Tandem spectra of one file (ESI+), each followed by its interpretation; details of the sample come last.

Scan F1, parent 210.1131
210.1130=100 C11H16NO3+ (precursor)
194.0818=2 C10H12NO3+ (loss of CH4)
193.9306=3
193.0977=2
188.9253=1
187.9172=1
175.0870=1
170.9146=1
167.1181=1
166.0865=1
165.1025=1
165.0550=1
152.0345=2 C7H6NO3+ (loss of C4H10)
150.0918=3 C9H12NO+ (loss of C2H4O2)
147.0920=1
139.1235=2
122.0968=6 C8H12N+ (loss of C3H4O3)
122.0239=1
120.0811=2 C8H10N+ (loss of C3H6O3)
110.0604=1
97.0479=2
96.0445=34 C5H6NO+
73.0652=2 C4H9O+
73.0288=3 C3H5O2+
72.0812=5 C4H10N+
70.0655=1
69.0703=4 C5H9+
55.0548=1
Call: Composition C11H16NO3+; not identified further. (p = 0.98). RT 1.6 min.

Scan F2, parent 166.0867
166.0867=8 C9H12NO2+ (precursor)
150.0553=6 C8H8NO2+ (loss of CH4)
148.0760=5 C9H10NO+ (loss of H2O)
143.9972=2
140.0348=14
139.0760=8 C8H11O2+ (loss of HCN)
131.0497=3
125.9868=4
125.0709=2
121.0845=8
121.0654=2
120.0812=100 C8H10N+ (loss of CH2O2)
107.0495=6 C7H7O+ (loss of C2H5NO)
103.0545=4
102.9705=7
93.0701=2
84.9600=57
68.9976=2
Call: C9H12NO2+; most likely C9H11NO2 as [M+H]+. No structure assigned. (p = 0.96). RT 1.1 min.
Possible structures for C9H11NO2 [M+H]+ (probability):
- Phenylalanine, NC(Cc1ccccc1)C(=O)O (0.41)
- not listed (0.59)

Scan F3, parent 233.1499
233.1485=7 C10H21N2O4+ (precursor)
216.0663=4
215.1396=2
211.9410=17
193.9308=54
191.9349=2
189.0742=10
188.9253=7
188.1480=2
188.0712=75
187.1446=11 C9H19N2O2+ (loss of CH2O2)
170.9145=8
170.0603=2
153.0916=2
147.0639=3
146.0605=30
144.0812=5 C10H10N+ (loss of H11NO4)
132.1024=16 C6H14NO2+
120.0812=7 C8H10N+
118.0655=4
114.0664=5
113.9640=4
103.0586=6
102.0552=100 C4H8NO2+
94.0653=2
86.0967=13 C5H12N+
84.0811=9 C5H10N+
84.0446=4
75.0638=3
74.0604=60 C3H8NO+
72.0811=3
58.0657=2
56.0500=7 C3H6N+
Call: C10H21N2O4+; most likely C10H20N2O4 as [M+H]+. No structure assigned. (p = 0.98). RT 1.5 min.

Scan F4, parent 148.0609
148.0609=7 C5H10NO4+ (precursor)
133.0323=2
130.9669=3
130.0866=4
130.0504=30 C5H8NO3+ (loss of H2O)
104.0531=2
103.0586=2
102.0552=33 C4H8NO2+ (loss of CH2O2)
88.0396=5
85.0480=4
85.0287=2 C4H5O2+ (loss of CH5NO2)
84.0811=8
84.0447=100 C4H6NO+ (loss of CH2O2 + H2O)
56.0501=5 C3H6N+ (loss of C2H4O4)
Call: Neutral formula C5H9NO4 ([M+H]+); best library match glutamic acid, SMILES NC(CCC(=O)O)C(=O)O. RT 1.3 min.

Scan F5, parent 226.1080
226.1078=100 C11H16NO4+ (precursor)
210.1129=3
210.0766=5 C10H12NO4+ (loss of CH4)
209.1294=3
209.0927=10
209.0815=6 C11H13O4+ (loss of NH3)
208.1085=3
208.0975=6 C11H14NO3+ (loss of H2O)
194.0277=6
191.0710=7 C11H11O3+ (loss of H2O + NH3)
182.0818=4 C9H12NO3+ (loss of C2H4O)
181.1453=14
181.0978=6
180.1024=26 C10H14NO2+ (loss of CH2O2)
180.0659=3 C9H10NO3+ (loss of C2H6O)
166.0868=4 C9H12NO2+ (loss of C2H4O2)
163.0757=9 C10H11O2+ (loss of CH5NO2)
161.1077=15
151.0869=3
149.0601=20 C9H9O2+ (loss of C2H7NO2)
140.1073=3 C8H14NO+ (loss of C3H2O3)
136.0762=9 C8H10NO+ (loss of C3H6O3)
134.0970=13 C9H12N+ (loss of C2H4O4)
131.9746=3
126.0554=45 C6H8NO2+
123.0443=4 C7H7O2+
113.9640=21
105.0702=4 C8H9+
101.0600=14 C5H9O2+
97.0649=3 C6H9O+
86.0967=10 C5H12N+
84.0810=6 C5H10N+
83.0494=3 C5H7O+
72.9375=4
70.0655=3 C4H8N+
55.0549=11 C4H7+
Call: C11H16NO4+; most likely C11H15NO4 as [M+H]+. No structure assigned. (p = 0.91). RT 1.4 min.

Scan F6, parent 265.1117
248.0559=3
207.0659=12
204.0661=4
178.0868=2
166.0868=4
144.0483=26 C6H10NOS+
129.1028=2
123.0751=6
122.0717=100 C6H8N3+
120.0810=3
114.0917=8 C6H12NO+
113.9641=2
86.0966=4
84.0811=3
81.0450=3
74.0604=6 C3H8NO+
72.0812=2
Call: Composition C12H17N4OS+; not identified further. (p = 0.98). RT 1.2 min.

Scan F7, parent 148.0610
148.0610=9 C5H10NO4+ (precursor)
130.9670=5
130.0869=5
130.0504=33 C5H8NO3+ (loss of H2O)
130.0082=2
107.9507=2
104.0531=2
102.0552=36 C4H8NO2+ (loss of CH2O2)
89.9401=2
88.0395=4
85.0480=5
84.0811=10
84.0447=100 C4H6NO+ (loss of CH2O2 + H2O)
59.0497=2
56.0501=4 C3H6N+ (loss of C2H4O4)
Call: C5H9NO4, seen as [M+H]+. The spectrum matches glutamic acid, NC(CCC(=O)O)C(=O)O (MSI level 2). RT 1.5 min.

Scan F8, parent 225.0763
210.0766=4
208.0973=2
208.0694=2
207.0659=19 C11H11O4+ (loss of H2O)
180.0741=13
179.0708=100 C10H11O3+ (loss of CH2O2)
162.0633=7
161.0600=55 C10H9O2+ (loss of CH2O2 + H2O)
151.0758=12 C9H11O2+ (loss of C2H2O3)
149.0603=7 C9H9O2+ (loss of C2H4O3)
137.0240=4 C7H5O3+ (loss of C4H8O2)
133.0653=5 C9H9O+ (loss of C2H4O4)
126.0554=11
124.0762=5
123.0445=13 C7H7O2+
101.0600=6 C5H9O2+
55.0548=3
Call: C11H13O5+; most likely C11H12O5 as [M+H]+. No structure assigned. (p = 0.98). RT 1.7 min.

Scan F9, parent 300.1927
300.1923=6 C14H26N3O4+ (precursor)
283.0718=8
255.1703=13 C13H23N2O3+ (loss of CH3NO)
254.0485=10
230.1583=4
229.1550=38 C11H21N2O3+ (loss of C3H5NO)
227.1757=5 C12H23N2O2+ (loss of C2H3NO2)
225.0220=11
199.1814=15 C11H23N2O+
189.1242=5 C8H17N2O3+
185.1290=8 C9H17N2O2+
183.1505=3
179.0168=4
177.0664=5
169.0977=16 C8H13N2O2+
158.1178=14 C8H16NO2+
157.1338=47 C8H17N2O+
156.1387=4
152.0459=4 C6H6N3O2+
144.1024=5 C7H14NO2+
142.0866=5 C7H12NO2+
141.1028=21 C7H13N2O+
140.0712=4
132.1023=3
130.0867=9 C6H12NO2+
129.1028=5 C6H13N2O+
128.0710=4
117.0744=4
116.0710=100 C5H10NO2+
112.0759=4
88.0396=8 C3H6NO2+
86.0967=82 C5H12N+
84.0811=19 C5H10N+
84.0447=4 C4H6NO+
72.0811=9 C4H10N+
70.0655=68 C4H8N+
Call: C14H26N3O4+; most likely C14H25N3O4 as [M+H]+. No structure assigned. (p = 0.95). RT 1.4 min.
Possible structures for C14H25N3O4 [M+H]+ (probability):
- Ala-Ile-Pro, CCC(C)C(NC(=O)C(C)N)C(=O)N1CCCC1C(=O)O (0.50)
- Ala-Leu-Pro, CC(C)CC(NC(=O)C(C)N)C(=O)N1CCCC1C(=O)O (0.04)
- Leu-Ala-Pro, CC(C)CC(N)C(=O)NC(C)C(=O)N1CCCC1C(=O)O (0.03)
- not listed (0.43)

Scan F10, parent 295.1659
295.1653=6 C15H23N2O4+ (precursor)
249.1601=3 C14H21N2O2+ (loss of CH2O2)
197.1293=2
137.0795=9
136.0762=100 C8H10NO+
132.1024=3 C6H14NO2+
128.1074=7
121.0651=3 C8H9O+
119.0496=5 C8H7O+
100.0759=10
91.0544=2 C7H7+
86.0967=19 C5H12N+
Call: [M+H]+ of H-Tyr-Leu-OH (C15H22N2O4); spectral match. CC(C)CC(NC(=O)C(N)Cc1ccc(O)cc1)C(=O)O Ambiguous: H-Tyr-Ile-OH (CCC(C)C(NC(=O)C(N)Cc1ccc(O)cc1)C(=O)O) fits too. RT 1.5 min.

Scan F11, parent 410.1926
338.2049=3
293.1137=15 C14H17N2O5+
248.1121=4
247.1082=16 C13H15N2O3+
230.1223=4
229.1188=43 C10H17N2O4+
213.1237=3
202.1273=7
201.1241=54 C9H17N2O3+
183.1135=6 C9H15N2O2+
182.0818=17 C9H12NO3+
167.8407=2
167.8331=2
166.0867=4
165.0551=7 C9H9O3+
161.1074=3
156.1023=3
153.0660=2
143.1180=2
136.0762=18 C8H10NO+
134.1545=2
129.1029=2
120.0813=6 C8H10N+
118.0866=2
116.0709=4
110.0716=2
106.0905=2
103.0590=2
102.0552=22 C4H8NO2+
86.0967=4
84.0810=9 C5H10N+
84.0447=8 C4H6NO+
73.0846=4
72.0812=100 C4H10N+
70.0655=8 C4H8N+
55.0549=7 C4H7+
Call: C19H28N3O7+; most likely C19H27N3O7 as [M+H]+. No structure assigned. (p = 0.99). RT 1.6 min.
Possible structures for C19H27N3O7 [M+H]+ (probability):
- Val-Glu-Tyr, CC(C)C(N)C(=O)NC(CCC(=O)O)C(=O)NC(Cc1ccc(O)cc1)C(=O)O (0.44)
- Glu-Val-Tyr, CC(C)C(NC(=O)C(N)CCC(=O)O)C(=O)NC(Cc1ccc(O)cc1)C(=O)O (0.05)
- not listed (0.51)

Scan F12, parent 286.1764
273.0995=2
264.8736=6
246.8625=2
236.8784=3
226.8942=3
208.8840=7
200.1290=2
188.0688=11
171.1133=5
155.0821=6 C7H11N2O2+
144.1217=3
143.1184=36 C7H15N2O+
142.1232=6
128.0712=2
127.0871=7 C6H11N2O+
117.0742=7
116.0710=100 C5H10NO2+
86.0967=20 C5H12N+
84.0810=6 C5H10N+
75.0556=5
72.0812=5 C4H10N+
70.0656=26 C4H8N+
Call: Level 3: related to the [M+H]+ ion of Valylproline, CC(C)C(N)C(=O)N1CCCC1C(=O)O, with +C3H5NO (+71.0371 Da). So [M+H]+ of C13H23N3O4. Treat the relationship as a lead only. RT 1.6 min.

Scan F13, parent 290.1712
290.1728=9 C12H24N3O5+ (precursor)
275.1154=15
273.1240=9
272.1118=16
271.1078=30
268.8914=16
250.8802=21
250.1289=24
246.1343=10 C11H20NO5+ (loss of CH4N2)
245.1500=11 C11H21N2O4+ (loss of CH3NO)
190.1273=8
189.1241=61 C8H17N2O3+
174.1128=15 C8H16NO3+
173.1290=17 C8H17N2O2+
159.0767=82 C6H11N2O3+
158.0816=9 C7H12NO3+
144.1024=15 C7H14NO2+
143.1185=43 C7H15N2O+
138.0556=11 C7H8NO2+
132.1024=66 C6H14NO2+
132.0660=13 C5H10NO3+
131.0820=58 C5H11N2O2+
126.0555=15 C6H8NO2+
123.0444=8 C7H7O2+
116.0709=8 C5H10NO2+
113.0713=12 C5H9N2O+
107.0495=11 C7H7O+
86.0967=91 C5H12N+
86.0603=11 C4H8NO+
84.0810=23 C5H10N+
84.0446=25 C4H6NO+
81.0337=10 C5H5O+
74.0604=100 C3H8NO+
72.0812=17 C4H10N+
70.0656=26 C4H8N+
56.0501=10 C3H6N+
Call: C12H24N3O5+; most likely C12H23N3O5 as [M+H]+. No structure assigned. (p = 0.95). RT 1.1 min.
Possible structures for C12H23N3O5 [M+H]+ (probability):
- Thr-Gly-Leu, CC(C)CC(NC(=O)CNC(=O)C(N)C(C)O)C(=O)O (0.29)
- Thr-Gly-Ile, CCC(C)C(NC(=O)CNC(=O)C(N)C(C)O)C(=O)O (0.13)
- not listed (0.58)

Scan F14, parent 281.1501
281.1497=100 C14H21N2O4+ (precursor)
264.1234=9 C14H18NO4+ (loss of NH3)
264.0871=5
263.1395=6 C14H19N2O3+ (loss of H2O)
263.1033=5
262.1074=3
237.1591=4
236.9853=7
224.0916=3 C11H14NO4+ (loss of C3H7N)
222.0757=7
221.1289=7 C12H17N2O2+ (loss of C2H4O2)
219.1124=4
195.1134=7 C10H15N2O2+ (loss of C4H6O2)
180.1024=3 C10H14NO2+
160.0791=8
152.0708=6 C8H10NO2+
147.0919=8 C9H11N2+
136.0761=6 C8H10NO+
134.0970=4 C9H12N+
130.0867=4 C6H12NO2+
129.1024=5 C6H13N2O+
120.0809=10 C8H10N+
116.0708=4 C5H10NO2+
110.0715=4
110.0602=7 C6H8NO+
107.0494=4 C7H7O+
96.0446=36 C5H6NO+
90.0549=6 C3H8NO2+
88.0394=4 C3H6NO2+
86.0966=14 C5H12N+
85.0651=3 C5H9O+
84.0810=14 C5H10N+
74.0604=3 C3H8NO+
72.0811=11 C4H10N+
70.0655=10 C4H8N+
69.0702=9 C5H9+
Call: C14H21N2O4+; most likely C14H20N2O4 as [M+H]+. No structure assigned. (p = 0.82). RT 1.5 min.

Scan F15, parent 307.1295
307.1291=100 C15H19N2O5+ (precursor)
292.1061=6 C14H16N2O5+•
290.1376=2
290.1224=2
289.1186=17 C15H17N2O4+ (loss of H2O)
275.1005=1
274.0945=3
249.1194=6
248.1158=45 C13H16N2O3+•
231.1088=7
230.1054=56 C13H14N2O2+•
213.1023=2
213.0787=4
207.1133=2
202.0868=2
188.0711=2
184.1087=3
184.0762=3 C12H10NO+
144.0659=4 C6H10NO3+
131.1054=1
130.0866=5 C6H12NO2+
129.1026=2
128.0708=1
127.0392=2
120.0809=2 C8H10N+
116.0711=1
114.0918=7 C6H12NO+
114.0551=1
110.0602=2
101.0599=2
86.0967=9 C5H12N+
84.0810=7 C5H10N+
84.0446=2 C4H6NO+
81.0337=1
72.0811=2 C4H10N+
70.0656=6 C4H8N+
Call: Best ion formula, uncertain: C15H19N2O5+. (p = 0.82). RT 1.5 min.

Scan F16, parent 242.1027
225.0763=8 C11H13O5+ (loss of NH3)
224.0925=5 C11H14NO4+ (loss of H2O)
224.0742=2
210.1244=3
208.0692=9
207.0658=67 C11H11O4+ (loss of H2O + NH3)
198.1327=2
198.1136=5 C10H16NO3+ (loss of CO2)
197.1292=10
180.0740=11
179.0708=100 C10H11O3+ (loss of CH5NO2)
162.0635=2
161.0601=29 C10H9O2+ (loss of CH7NO3)
152.1074=2
151.0756=5 C9H11O2+ (loss of C2H5NO3)
149.0603=3
137.0238=2
135.1003=4
134.0969=23
130.0868=6
129.1027=8
129.0663=2
127.0870=3
123.0443=4 C7H7O2+
101.0712=2
86.0967=4
84.0810=11
70.0656=6
Call: Composition C11H16NO5+; not identified further. (p = 1.00). RT 1.7 min.

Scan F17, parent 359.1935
359.1933=100 C15H27N4O6+ (precursor)
314.1911=4
313.1877=30 C14H25N4O4+ (loss of CH2O2)
296.1800=2
295.1771=11 C14H23N4O3+ (loss of CH2O2 + H2O)
267.1823=5 C13H23N4O2+ (loss of C2H4O4)
247.1292=4 C10H19N2O5+
243.1344=2
227.1758=7 C12H23N2O2+
216.1237=2
215.1395=4 C10H19N2O3+
212.1036=1
212.0652=1
200.1845=2
199.1812=23 C11H23N2O+
185.1656=2
133.0613=3 C4H9N2O3+
132.1025=2
130.0869=1
129.1026=3 C6H13N2O+
116.0710=9 C5H10NO2+
110.0720=1
87.1001=2
86.0967=65 C5H12N+
84.0811=6 C5H10N+
84.0447=2
72.0811=5 C4H10N+
70.0656=6 C4H8N+
Call: C15H27N4O6+; most likely C15H26N4O6 as [M+H]+. No structure assigned. (p = 0.72). RT 1.1 min.

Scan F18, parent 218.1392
218.1393=25 C10H20NO4+ (precursor)
200.1290=8 C10H18NO3+ (loss of H2O)
174.1131=20 C8H16NO3+ (loss of C2H4O)
172.9528=27
172.1336=100 C9H18NO2+ (loss of CH2O2)
172.0975=10 C8H14NO3+ (loss of C2H6O)
165.0555=8
156.1024=33 C8H14NO2+ (loss of C2H6O2)
154.9423=22
154.1230=65 C9H16NO+ (loss of CH2O2 + H2O)
148.0972=73 C6H14NO3+ (loss of C4H6O)
137.0969=15 C9H13O+ (loss of CH7NO3)
137.0606=10 C8H9O2+ (loss of C2H11NO2)
136.9318=12
134.0452=33 C4H8NO4+ (loss of C6H12)
129.0010=9
120.0813=21 C8H10N+ (loss of C2H10O4)
119.0861=12 C9H11+ (loss of CH9NO4)
116.0348=10 C4H6NO3+
109.1016=13 C8H13+
102.0916=45 C5H12NO+
102.0553=8 C4H8NO2+
90.0552=26 C3H8NO2+
88.0397=11 C3H6NO2+
86.0967=72 C5H12N+
85.0651=43 C5H9O+
84.0810=50 C5H10N+
81.0339=8 C5H5O+
74.0605=22 C3H8NO+
72.0812=56 C4H10N+
71.0497=8 C4H7O+
70.0656=12 C4H8N+
69.0704=9 C5H9+
67.0548=12 C5H7+
60.0450=12 C2H6NO+
57.0705=10 C4H9+
Call: Composition C10H20NO4+; not identified further. Class: Carboxylic acids and derivatives. (p = 1.00). RT 1.4 min.

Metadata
Organism: Homo sapiens
Mass spectrometer: Q Exactive
Run details: material form: lyophilized; treatment: omnivore diet; material: feces; method: Q Exactive, C18 reverse phase, positive mode; extract: methanol-water (1:1)
Study: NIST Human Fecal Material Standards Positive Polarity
